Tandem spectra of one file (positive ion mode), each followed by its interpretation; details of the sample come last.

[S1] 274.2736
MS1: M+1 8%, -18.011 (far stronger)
vs (over 60%): 274.2740 [C16H36NO2+ (precursor)]. m (5 to 25%): 88.0762,106.0866,126.1278. w (up to 5%): 57.0707 [C4H9+],62.9203,69.0706 [C5H9+],71.0861 [C5H11+],81.0704 [C6H9+ (C10H27NO2 lost)],85.1019 [C6H13+ (C10H23NO2 lost)],105.0701,109.1018 [C8H13+ (C8H23NO2 lost)],119.0857,121.1016 [C9H13+ (C7H23NO2 lost)],133.1013,147.1165,155.9753,170.1182,184.2057 [C12H26N+ (C4H10O2 lost)],223.9219,250.2005,256.2633 [C16H34NO+ (H2O lost)].
Which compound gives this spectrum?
Ion formula C16H36NO2+; adduct and structure open. Likely class: Fatty Acyls. Estimated probability 1.00. RT = 12.0 min Collision energy 30.

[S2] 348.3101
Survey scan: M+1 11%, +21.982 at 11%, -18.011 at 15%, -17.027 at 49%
vs (over 60%): 256.2632 [C16H34NO+ (C3H8O3 lost)],348.3105 [C19H42NO4+ (precursor)]. m (5 to 25%): 136.0616 [C4H10NO4+],257.2668. w (up to 5%): 67.0013,69.0705,71.0861,81.0704,88.0761,97.0654,102.0915,109.0649,118.0867,121.0644,122.0676,131.9738,163.1118,241.1600,292.9449,330.3009.
What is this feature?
Ion formula C19H42NO4+; adduct and structure open. Estimated probability 0.97. RT = 12.1 min Collision energy 30.

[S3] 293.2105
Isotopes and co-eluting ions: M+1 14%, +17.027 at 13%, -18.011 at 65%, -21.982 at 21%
vs (over 60%): 107.0858 [C8H11+ (C10H18O3 lost)],151.1116 [C10H15O+ (C8H14O2 lost)],275.2008 [C18H27O2+ (H2O lost)]. s (25 to 60%): 67.0547 [C5H7+],95.0860 [C7H11+ (C11H18O3 lost)],109.1015 [C8H13+ (C10H16O3 lost)],119.0855 [C9H11+ (C9H18O3 lost)],149.0958 [C10H13O+ (C8H16O2 lost)],157.0494,159.1170 [C12H15+ (C6H14O3 lost)],163.1114 [C11H15O+ (C7H14O2 lost)],219.1740 [C15H23O+ (C3H6O2 lost)]. m (5 to 25%): 71.0862 [C5H11+],81.0704 [C6H9+],93.0701 [C7H9+],105.0701 [C8H9+ (C10H20O3 lost)],121.1014 [C9H13+ (C9H16O3 lost)],123.1174 [C9H15+ (C9H14O3 lost)],133.1014 [C10H13+ (C8H16O3 lost)],147.1168 [C11H15+ (C7H14O3 lost)],202.1069,293.2092 [C18H29O3+ (precursor)].
Which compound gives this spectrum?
Ion formula C18H29O3+; adduct and structure open. Estimated probability 1.00. RT = 12.0 min Collision energy 30.

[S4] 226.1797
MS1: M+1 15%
vs (over 60%): 180.1746 [C12H22N+ (CH2O2 lost)],226.1798 [C13H24NO2+ (precursor)]. s (25 to 60%): 81.0704 [C6H9+ (C7H15NO2 lost)],83.0860 [C6H11+ (C7H13NO2 lost)],95.0858 [C7H11+ (C6H13NO2 lost)],163.1479 [C12H19+ (CH5NO2 lost)]. m (5 to 25%): 57.0706 [C4H9+ (C9H15NO2 lost)],67.0548 [C5H7+ (C8H17NO2 lost)],69.0705 [C5H9+ (C8H15NO2 lost)],93.0703 [C7H9+ (C6H15NO2 lost)],97.0651 [C6H9O+ (C7H15NO lost)],97.1015 [C7H13+ (C6H11NO2 lost)],107.0857 [C8H11+ (C5H13NO2 lost)],111.0806 [C7H11O+ (C6H13NO lost)],114.0915 [C6H12NO+ (C7H12O lost)],121.1013 [C9H13+ (C4H11NO2 lost)],124.1122 [C8H14N+ (C5H10O2 lost)],161.9694,173.1322 [C13H17+ (2 H2O + NH3 lost)],181.1586 [C12H21O+ (CH3NO lost)],181.1779,198.1851 [C12H24NO+ (CO lost)].
What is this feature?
Ion formula C13H24NO2+; adduct and structure open. Estimated probability 1.00. RT = 11.7 min Collision energy 30.

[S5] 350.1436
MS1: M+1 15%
vs (over 60%): 84.0449 [C4H6NO+],85.0288 [C4H5O2+],188.0916 [C8H14NO4+ (C6H10O5 lost)]. s (25 to 60%): 83.0497 [C5H7O+],126.0549 [C6H8NO2+],145.0496 [C6H9O4+]. m (5 to 25%): 60.0450 [C2H6NO+],61.0293 [C2H5O2+],69.0343 [C4H5O+],87.0443 [C4H7O2+],89.0602 [C4H9O2+],91.0389 [C3H7O3+],97.0287 [C5H5O2+],99.0443 [C5H7O2+],101.0597 [C5H9O2+],111.0441 [C6H7O2+],127.0394 [C6H7O3+],128.0699 [C6H10NO2+],129.0544 [C6H9O3+],170.0811 [C8H12NO3+ (C6H12O6 lost)],189.0955,350.1444 [C14H24NO9+ (precursor)].
Identity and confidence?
Ion formula C14H24NO9+; adduct and structure open. Likely class: Organooxygen compounds. Estimated probability 1.00. RT = 11.9 min Collision energy 30.

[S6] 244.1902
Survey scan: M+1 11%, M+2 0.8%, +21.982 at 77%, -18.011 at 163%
vs (over 60%): 226.1799 [C13H24NO2+ (H2O lost)]. s (25 to 60%): 180.1745 [C12H22N+ (CH2O2 + H2O lost)]. m (5 to 25%): 81.0703 [C6H9+ (C7H17NO3 lost)],83.0860 [C6H11+ (C7H15NO3 lost)],95.0858 [C7H11+ (C6H15NO3 lost)],97.1015 [C7H13+ (C6H13NO3 lost)],107.0857 [C8H11+ (C5H15NO3 lost)],163.1479 [C12H19+ (CH7NO3 lost)],173.1325 [C13H17+ (H9NO3 lost)],181.1585 [C12H21O+ (CH5NO2 lost)],198.1852 [C12H24NO+ (CH2O2 lost)],227.1833. w (up to 5%): 57.0706,67.0548,97.0652,111.0806,121.1013 [C9H13+ (C4H13NO3 lost)],124.1121,125.0962,181.1776,208.1686,227.1633.
Best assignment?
Likely formula C13H25NO3 ([M+H]+, ion C13H26NO3+). Likely class: Fatty Acyls. Estimated probability 0.98. RT = 11.7 min Collision energy 30.
Possible structures for C13H25NO3 [M+H]+ (probability): 13-amino-13-oxotridecanoic acid, NC(=O)CCCCCCCCCCCC(=O)O (in silico), p=0.21 | none of these, p=0.79

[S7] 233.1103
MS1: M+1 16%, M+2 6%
vs (over 60%): 233.1106 [C13H17N2S+ (precursor)]. s (25 to 60%): 151.0324 [C7H7N2S+ (C6H10 lost)]. m (5 to 25%): 174.1275 [C12H16N+ (CHNS lost)]. w (up to 5%): 55.0549,69.0704,81.0338,81.0703,83.0860 [C6H11+ (C7H6N2S lost)],88.0220,91.0544 [C7H7+ (C6H10N2S lost)],105.0701,152.0356,159.1163,175.1308,186.0913,187.0851,187.1482,188.0705,188.1068,193.0500,215.1438,216.1373.
Which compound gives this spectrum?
Likely formula C13H16N2S ([M+H]+, ion C13H17N2S+). Estimated probability 0.97. RT = 12.1 min Collision energy 30.
Possible structures for C13H16N2S [M+H]+ (probability): N-Cyclohexyl-1,3-benzothiazol-2-amine, c1ccc2sc(NC3CCCCC3)nc2c1, p=0.30 | none of these, p=0.70

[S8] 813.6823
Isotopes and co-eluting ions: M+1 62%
vs (over 60%): 184.0733 [C5H15NO4P+]. m (5 to 25%): 86.0969 [C5H12N+]. w (up to 5%): 185.0766.
What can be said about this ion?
Likely formula C47H93N2O6P ([M+H]+, ion C47H94N2O6P+). Likely class: Sphingolipids. Estimated probability 0.97. RT = 12.1 min Collision energy 30.

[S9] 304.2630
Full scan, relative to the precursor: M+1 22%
vs (over 60%): 219.1742 [C15H23O+ (C5H11N lost)]. m (5 to 25%): 86.0969 [C5H12N+],220.1775,286.2737. w (up to 5%): 184.0991,304.2630 [C20H34NO+ (precursor)].
What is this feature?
Likely formula C20H33NO ([M+H]+, ion C20H34NO+). Estimated probability 0.98. RT = 12.1 min Collision energy 30.
Possible structures for C20H33NO [M+H]+ (probability): 2,6-ditert-butyl-4-(piperidin-1-ylmethyl)phenol, CC(C)(C)c1cc(CN2CCCCC2)cc(C(C)(C)C)c1O, p=0.30 | 2,4-ditert-butyl-6-(piperidin-1-ylmethyl)phenol, CC(C)(C)c1cc(CN2CCCCC2)c(O)c(C(C)(C)C)c1, p=0.09 | CC(C)(C)CC(C)(C)c1ccc(O)c(CN2CCCCC2)c1, p=0.04 | none of these, p=0.57

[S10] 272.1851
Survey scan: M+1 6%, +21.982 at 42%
vs (over 60%): 81.0704 [C6H9+ (C8H17NO4 lost)],83.0496 [C5H7O+ (C9H19NO3 lost)]. s (25 to 60%): 69.0705 [C5H9+],76.0399 [C2H6NO2+ (C12H20O2 lost)],93.0704 [C7H9+ (C7H17NO4 lost)],95.0860 [C7H11+ (C7H15NO4 lost)],107.0855 [C8H11+ (C6H15NO4 lost)],111.0442 [C6H7O2+ (C8H19NO2 lost)],121.1013 [C9H13+ (C5H13NO4 lost)],133.1010 [C10H13+ (C4H13NO4 lost)],156.0420 [C7H8O4+•],163.1482 [C12H19+ (C2H7NO4 lost)],173.1327 [C13H17+ (CH9NO4 lost)],191.1425 [C13H19O+ (CH7NO3 lost)],209.1534 [C13H21O2+ (CH5NO2 lost)]. m (5 to 25%): 67.0548 [C5H7+],79.0548 [C6H7+ (C8H19NO4 lost)],85.0289 [C4H5O2+ (C10H21NO2 lost)],97.1014 [C7H13+ (C7H13NO4 lost)],105.0700 [C8H9+ (C6H17NO4 lost)],109.1017 [C8H13+ (C6H13NO4 lost)],137.1327 [C10H17+ (C4H9NO4 lost)].
Which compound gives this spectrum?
Best ion formula, uncertain: C14H26NO4+. Estimated probability 0.82. RT = 11.9 min Collision energy 30.

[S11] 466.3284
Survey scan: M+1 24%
vs (over 60%): 294.3152 [C20H40N+ (C3H9O6P lost)]. s (25 to 60%): 312.3255. m (5 to 25%): 71.0864 [C5H11+],155.0099 [C3H8O5P+],295.3202,313.2737 [C19H37O3+ (C4H12NO3P lost)],392.2932 [C20H43NO4P+ (C3H6O2 lost)],448.3205 [C23H47NO5P+ (H2O lost)]. w (up to 5%): 55.0551,57.0707 [C4H9+],69.0706,81.0704,84.0815,85.1019,95.0862,97.1020,109.1016,126.0224,142.0267,147.8275,184.0734,352.9715.
What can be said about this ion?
Likely formula C23H48NO6P ([M+H]+, ion C23H49NO6P+). Likely class: Glycerophospholipids. Estimated probability 0.92. RT = 12.3 min Collision energy 30.

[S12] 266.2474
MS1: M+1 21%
vs (over 60%): 210.1851 [C13H24NO+ (C4H8 lost)]. s (25 to 60%): 266.2478 [C17H32NO+ (precursor)]. m (5 to 25%): 95.0860 [C7H11+ (C10H21NO lost)],211.1883. w (up to 5%): 57.0706,67.0547,69.0703,81.0706,121.1010,122.0717,123.0794,135.1160,147.1170,151.0887,183.0918,210.2056,220.1781,226.1590,249.2212.
What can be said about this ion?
Ion formula C17H32NO+; adduct and structure open. Estimated probability 0.95. RT = 12.0 min Collision energy 30.

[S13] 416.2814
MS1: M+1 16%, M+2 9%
vs (over 60%): 126.0219 [C2H8NO3S+]. m (5 to 25%): 81.0703 [C6H9+],95.0859 [C7H11+]. w (up to 5%): 67.0548,69.0705,83.0859,93.0701,97.1014,105.0700,107.0859,108.0116,109.1014 [C8H13+],119.0856,121.1014 [C9H13+],123.1169,133.1010,137.1324,161.1325,254.2476 [C16H32NO+ (C6H10O3S lost)],273.2568,291.2686 [C20H35O+ (C2H7NO3S lost)],371.2215.
What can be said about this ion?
Likely formula C22H41NO4S ([M+H]+, ion C22H42NO4S+). Likely class: Fatty Acyls. Estimated probability 0.79. RT = 11.9 min Collision energy 30.

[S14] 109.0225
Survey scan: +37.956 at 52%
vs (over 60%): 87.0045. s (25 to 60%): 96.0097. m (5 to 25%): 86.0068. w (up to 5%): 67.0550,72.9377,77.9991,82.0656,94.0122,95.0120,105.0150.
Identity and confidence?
No annotation. RT = 12.2 min Collision energy 30.

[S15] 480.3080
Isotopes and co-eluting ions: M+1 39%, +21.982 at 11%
vs (over 60%): 104.1072 [C5H14NO+]. s (25 to 60%): 339.2887. m (5 to 25%): 62.0607 [C2H8NO+],86.0968 [C5H12N+],88.0398 [C3H6NO2+],155.0098 [C3H8O5P+],184.0731 [C5H15NO4P+],308.2933,340.2924. w (up to 5%): 55.0551,57.0706,60.0816,69.0704,81.0705,83.0859,95.0860,97.1014,105.1105,109.1015,121.1016,124.9998,126.0221.
What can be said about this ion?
Ion formula C23H47NO7P+; adduct and structure open. Likely class: Glycerophospholipids. Estimated probability 1.00. RT = 11.7 min Collision energy 30.

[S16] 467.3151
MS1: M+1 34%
vs (over 60%): 282.1978 [C20H26O+•],297.2211 [C21H29O+ (C9H14O3 lost)]. s (25 to 60%): 81.0704 [C6H9+],99.0808 [C6H11O+],187.1118 [C13H15O+],325.2520. m (5 to 25%): 69.0705 [C5H9+],95.0858 [C7H11+],109.1013 [C8H13+],123.1168 [C9H15+],125.0962 [C8H13O+],227.1432 [C16H19O+],239.1428 [C17H19O+],253.1942,279.2101,283.2016,294.3160,298.2249,313.2723,323.2365 [C23H31O+ (C7H12O3 lost)],369.2050,467.3138 [C30H43O4+ (precursor)].
Which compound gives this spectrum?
Ion formula C30H43O4+; adduct and structure open. This ion alone may not settle the call. Estimated probability 0.95. RT = 11.8 min Collision energy 30.

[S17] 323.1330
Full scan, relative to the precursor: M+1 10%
vs (over 60%): 85.0289 [C4H5O2+]. s (25 to 60%): 71.0497 [C4H7O+],129.0546 [C6H9O3+ (C7H14O6 lost)]. m (5 to 25%): 75.0448 [C3H7O2+],83.0499 [C5H7O+],160.1126. w (up to 5%): 53.0396,55.0551,57.0343,63.9688,69.0706,73.0295,87.0447 [C4H7O2+],97.0294,99.0447,101.0600,111.0445 [C6H7O2+],127.0391,136.8299,145.0496 [C6H9O4+ (C7H14O5 lost)],234.1931,271.0919.
Which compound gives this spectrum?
Ion formula C13H23O9+; adduct and structure open. Likely class: Organooxygen compounds. Estimated probability 1.00. RT = 11.9 min Collision energy 30.
Possible structures for C13H24O10 [M+H-H2O]+ (probability): methyl 2-O-fucopyranosyl-galactoside, COC1OC(CO)C(O)C(O)C1OC1OC(C)C(O)C(O)C1O, p=0.06 | COC1C(O)C(CO)OC(O)C1OC1OC(C)C(O)C(O)C1O, p=0.06 | none of these, p=0.88

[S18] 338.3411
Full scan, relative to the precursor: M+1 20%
vs (over 60%): 69.0705 [C5H9+],81.0706 [C6H9+],83.0860 [C6H11+],95.0858 [C7H11+],97.1015 [C7H13+]. s (25 to 60%): 55.0550 [C4H7+],57.0707 [C4H9+],67.0550 [C5H7+],109.1014 [C8H13+],111.1170 [C8H15+],135.1171 [C10H15+]. m (5 to 25%): 57.0343 [C3H5O+],71.0862 [C5H11+],85.1016 [C6H13+],100.0761 [C5H10NO+],107.0859 [C8H11+],111.0809 [C7H11O+],114.0913 [C6H12NO+],121.1016 [C9H13+],123.1172 [C9H15+],149.1323 [C11H17+ (C11H27NO lost)],338.3398 [C22H44NO+ (precursor)].
Best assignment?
Lipid FA 22:1 amide (C22H43NO, [M+H]+), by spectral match. Double-bond position and branching are not determined. Compound class: fatty acid amide. RT = 11.9 min Collision energy 30.

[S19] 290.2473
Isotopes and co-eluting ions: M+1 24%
vs (over 60%): 219.1742 [C15H23O+ (C4H9N lost)]. m (5 to 25%): 72.0814 [C4H10N+],220.1776. w (up to 5%): 228.2323,267.0602.
What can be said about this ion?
Likely formula C19H31NO ([M+H]+, ion C19H32NO+). Likely class: Benzene and substituted derivatives. Estimated probability 0.88. RT = 11.9 min Collision energy 30.
Possible structures for C19H31NO [M+H]+ (probability): 2,6-ditert-butyl-4-(pyrrolidin-1-ylmethyl)phenol, CC(C)(C)c1cc(CN2CCCC2)cc(C(C)(C)C)c1O, p=0.22 | none of these, p=0.78

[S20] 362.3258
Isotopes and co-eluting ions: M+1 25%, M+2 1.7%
vs (over 60%): 362.3260 [C20H44NO4+ (precursor)]. m (5 to 25%): 132.1018 [C6H14NO2+],194.1385 [C8H20NO4+ (C12H24 lost)]. w (up to 5%): 57.0706 [C4H9+],70.0656 [C4H8N+],71.0861 [C5H11+],88.0761 [C4H10NO+],114.0915 [C6H12NO+],176.1280 [C8H18NO3+ (C12H26O lost)],256.2631 [C16H34NO+ (C4H10O3 lost)],274.2738 [C16H36NO2+ (C4H8O2 lost)],300.2885,318.2998 [C18H40NO3+ (C2H4O lost)].
Annotation?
Ion formula C20H44NO4+; adduct and structure open. Likely class: Organooxygen compounds. Estimated probability 1.00. RT = 12.1 min Collision energy 30.

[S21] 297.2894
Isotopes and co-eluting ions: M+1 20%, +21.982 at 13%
vs (over 60%): 256.2632 [C16H34NO+ (C2H3N lost)]. m (5 to 25%): 257.2666. w (up to 5%): 57.0705,88.0763,102.0916,109.1014,167.1423,297.2895 [C18H37N2O+ (precursor)].
Which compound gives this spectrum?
Best ion formula, uncertain: C18H37N2O+. This ion alone may not settle the call. Estimated probability 0.83. RT = 11.7 min Collision energy 30.

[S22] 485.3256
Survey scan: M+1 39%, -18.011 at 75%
vs (over 60%): 81.0704 [C6H9+],99.0808 [C6H11O+]. s (25 to 60%): 109.1014 [C8H13+],127.1119 [C8H15O+],175.1115 [C12H15O+],203.1431 [C14H19O+]. m (5 to 25%): 69.0705 [C5H9+],95.0859 [C7H11+],107.0859 [C8H11+],119.0858 [C9H11+],125.0961 [C8H13O+],135.1167 [C10H15+],185.1325 [C14H17+],187.1481 [C14H19+],189.1276 [C13H17O+],201.1271 [C14H17O+],219.1013 [C13H15O3+],247.1325 [C15H19O3+],297.2206,313.2733 [C19H37O3+ (C11H8O2 lost)],345.2057 [C21H29O4+ (C9H16O lost)],467.3156 [C30H43O4+ (H2O lost)].
Annotation?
Ion formula C30H45O5+; adduct and structure open. Estimated probability 1.00. RT = 11.8 min Collision energy 30.

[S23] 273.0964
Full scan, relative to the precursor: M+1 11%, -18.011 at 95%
vs (over 60%): 83.0496 [C5H7O+ (C7H10O6 lost)]. s (25 to 60%): 111.0442 [C6H7O2+ (C6H10O5 lost)],156.0418 [C7H8O4+•]. m (5 to 25%): 55.0550 [C4H7+],69.0341 [C4H5O+],69.0704 [C5H9+],81.0340 [C5H5O+ (C7H12O6 lost)],81.0703 [C6H9+ (C6H8O7 lost)],85.0290 [C4H5O2+ (C8H12O5 lost)],95.0859 [C7H11+ (C5H6O7 lost)],97.0287 [C5H5O2+ (C7H12O5 lost)],99.0444 [C5H7O2+ (C7H10O5 lost)],101.0600 [C5H9O2+ (C7H8O5 lost)],107.0857 [C8H11+ (C4H6O7 lost)],121.1012 [C9H13+ (C3H4O7 lost)],127.0389 [C6H7O3+ (C6H10O4 lost)],133.1013 [C10H13+ (C2H4O7 lost)],163.1484,173.1322,209.1543. w (up to 5%): 93.0704,155.9745.
Best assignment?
Ion formula C12H17O7+; adduct and structure open. Estimated probability 0.99. RT = 11.9 min Collision energy 30.

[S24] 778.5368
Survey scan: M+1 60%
vs (over 60%): 184.0732 [C5H15NO4P+]. m (5 to 25%): 86.0968 [C5H12N+]. w (up to 5%): 125.0000,185.0766.
Best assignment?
Likely formula C44H76NO8P ([M+H]+, ion C44H77NO8P+). Likely class: Glycerophospholipids. Estimated probability 0.97. RT = 12.2 min Collision energy 30.

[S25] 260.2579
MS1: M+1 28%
vs (over 60%): 260.2582 [C15H34NO2+ (precursor)]. w (up to 5%): 57.0708 [C4H9+],58.0659,70.0658,71.0863 [C5H11+ (C10H23NO2 lost)],88.0761,102.0918,106.0867,160.0598,204.1381,214.0704,242.2474 [C15H32NO+ (H2O lost)].
Best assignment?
Ion formula C15H34NO2+; adduct and structure open. Likely class: Fatty Acyls. Estimated probability 1.00. RT = 11.9 min Collision energy 30.

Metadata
Source: Mus musculus
Acquired on: Thermo Q Exactive Orbitrap
Study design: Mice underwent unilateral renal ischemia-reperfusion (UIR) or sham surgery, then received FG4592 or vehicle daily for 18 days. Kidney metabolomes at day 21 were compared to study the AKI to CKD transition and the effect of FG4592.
Method: positive mode
Strain: C57BL/6
Time: day 21 after surgery
Treatment: sham surgery
Material: kidney
Project: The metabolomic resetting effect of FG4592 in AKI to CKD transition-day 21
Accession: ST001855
